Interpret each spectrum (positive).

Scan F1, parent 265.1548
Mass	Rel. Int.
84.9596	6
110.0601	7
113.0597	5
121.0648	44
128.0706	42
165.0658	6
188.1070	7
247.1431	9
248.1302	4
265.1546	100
Ion formula C14H21N2O3+; adduct and structure open. Retention 44 s.
Peak formulas, by exact mass: 265.1546: C14H21N2O3+ (precursor) | 188.1070: C12H14NO+ | 165.0658: C8H9N2O2+ | 128.0706: C6H10NO2+ | 121.0648: C8H9O+ | 113.0597: C6H9O2+ | 110.0601: C6H8NO+

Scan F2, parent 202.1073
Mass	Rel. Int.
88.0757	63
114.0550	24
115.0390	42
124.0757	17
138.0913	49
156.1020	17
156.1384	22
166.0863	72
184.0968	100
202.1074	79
Ion formula C9H16NO4+; adduct and structure open. Retention 31 s.
Peak formulas, by exact mass: 202.1074: C9H16NO4+ (precursor) | 184.0968: C9H14NO3+ | 166.0863: C9H12NO2+ | 156.1020: C8H14NO2+ | 138.0913: C8H12NO+ | 124.0757: C7H10NO+ | 115.0390: C5H7O3+ | 114.0550: C5H8NO2+ | 88.0757: C4H10NO+

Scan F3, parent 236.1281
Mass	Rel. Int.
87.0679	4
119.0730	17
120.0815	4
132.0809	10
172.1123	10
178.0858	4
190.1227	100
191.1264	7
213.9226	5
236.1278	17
C13H18NO3+; most likely C13H17NO3 as [M+H]+. No structure assigned. Likely class: Carboxylic acids and derivatives. Retention 50 s.
Possible structures for C13H17NO3 [M+H]+ (probability): 0.19 CC(=O)C(C)NC(Cc1ccccc1)C(=O)O (in silico) | 0.81 other
Peak formulas, by exact mass: 236.1278: C13H18NO3+ (precursor) | 190.1227: C12H16NO+ | 172.1123: C12H14N+ | 132.0809: C9H10N+ | 119.0730: C8H9N+•

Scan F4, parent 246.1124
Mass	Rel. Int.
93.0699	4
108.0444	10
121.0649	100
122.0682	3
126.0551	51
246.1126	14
Ion formula probably C14H16NO3+. Retention 43 s.
Peak formulas, by exact mass: 246.1126: C14H16NO3+ (precursor) | 126.0551: C6H8NO2+ | 121.0649: C8H9O+ | 108.0444: C6H6NO+ | 93.0699: C7H9+

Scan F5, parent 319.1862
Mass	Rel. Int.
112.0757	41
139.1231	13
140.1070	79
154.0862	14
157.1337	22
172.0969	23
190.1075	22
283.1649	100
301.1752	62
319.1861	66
C14H27N2O6+; most likely C14H26N2O6 as [M+H]+. No structure assigned. Retention 23 s.
Peak formulas, by exact mass: 319.1861: C14H27N2O6+ (precursor) | 301.1752: C14H25N2O5+ | 283.1649: C14H23N2O4+ | 190.1075: C8H16NO4+ | 172.0969: C8H14NO3+ | 157.1337: C8H17N2O+ | 154.0862: C8H12NO2+ | 140.1070: C8H14NO+ | 139.1231: C8H15N2+ | 112.0757: C6H10NO+

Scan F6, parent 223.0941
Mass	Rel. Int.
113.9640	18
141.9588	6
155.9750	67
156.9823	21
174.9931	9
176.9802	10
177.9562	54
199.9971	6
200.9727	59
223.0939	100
Not annotated. Retention 79 s.

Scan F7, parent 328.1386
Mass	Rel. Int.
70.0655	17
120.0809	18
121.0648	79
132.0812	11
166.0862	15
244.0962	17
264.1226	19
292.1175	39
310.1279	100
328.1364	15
C15H22NO7+; most likely C15H21NO7 as [M+H]+. No structure assigned. Retention 32 s.
Peak formulas, by exact mass: 328.1364: C15H22NO7+ (precursor) | 310.1279: C15H20NO6+ | 292.1175: C15H18NO5+ | 264.1226: C14H18NO4+ | 244.0962: C14H14NO3+ | 166.0862: C9H12NO2+ | 132.0812: C9H10N+ | 121.0648: C8H9O+ | 120.0809: C8H10N+ | 70.0655: C4H8N+

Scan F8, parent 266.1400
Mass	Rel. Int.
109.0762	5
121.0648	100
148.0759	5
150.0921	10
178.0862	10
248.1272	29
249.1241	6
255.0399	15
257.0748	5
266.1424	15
No confident match or formula. Retention 37 s.

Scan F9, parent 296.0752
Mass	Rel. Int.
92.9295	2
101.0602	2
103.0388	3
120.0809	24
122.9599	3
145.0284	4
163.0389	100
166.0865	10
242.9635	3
C13H14NO7+; most likely C13H13NO7 as [M+H]+. No structure assigned. Retention 79 s.
Possible structures for C13H13NO7 [M+H]+ (probability): 0.46 N-Caffeoyl-aspartic acid, O=C(O)CC(NC(=O)C=Cc1ccc(O)c(O)c1)C(=O)O | 0.54 other
Peak formulas, by exact mass: 166.0865: C9H12NO2+ | 163.0389: C9H7O3+ | 145.0284: C9H5O2+ | 120.0809: C8H10N+

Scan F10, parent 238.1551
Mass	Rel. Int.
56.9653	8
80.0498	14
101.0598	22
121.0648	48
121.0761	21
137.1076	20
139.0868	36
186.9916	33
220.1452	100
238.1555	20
Ion formula probably C12H20N3O2+. Retention 41 s.
Peak formulas, by exact mass: 238.1555: C12H20N3O2+ (precursor) | 220.1452: C12H18N3O+ | 139.0868: C7H11N2O+ | 137.1076: C8H13N2+ | 121.0761: C7H9N2+ | 121.0648: C8H9O+ | 101.0598: C5H9O2+ | 80.0498: C5H6N+

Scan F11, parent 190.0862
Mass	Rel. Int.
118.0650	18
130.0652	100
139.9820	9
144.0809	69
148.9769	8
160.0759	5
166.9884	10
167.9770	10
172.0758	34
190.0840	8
C11H12NO2+; most likely C11H11NO2 as [M+H]+. No structure assigned. Likely class: Indoles and derivatives. Retention 46 s.
Possible structures for C11H11NO2 [M+H]+ (probability): 0.25 2-hydroxy-3-(1H-indol-3-yl)propanal, O=CC(O)Cc1c[nH]c2ccccc12 | 0.05 2-hydroxy-3-(1H-indol-2-yl)propanal, O=CC(O)Cc1cc2ccccc2[nH]1 | 0.70 other
Peak formulas, by exact mass: 172.0758: C11H10NO+ | 160.0759: C10H10NO+ | 144.0809: C10H10N+ | 130.0652: C9H8N+ | 118.0650: C8H8N+

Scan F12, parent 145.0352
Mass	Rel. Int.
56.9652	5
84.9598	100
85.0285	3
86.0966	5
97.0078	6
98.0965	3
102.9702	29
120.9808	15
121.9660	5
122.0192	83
Unassigned. Retention 49 s.

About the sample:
Organism: Homo sapiens
Mass spectrometer: Q Exactive
Sample metadata: material: saliva; time: 10:00 h; extract: 80% methanol
Project: SEED - Saliva Dataset
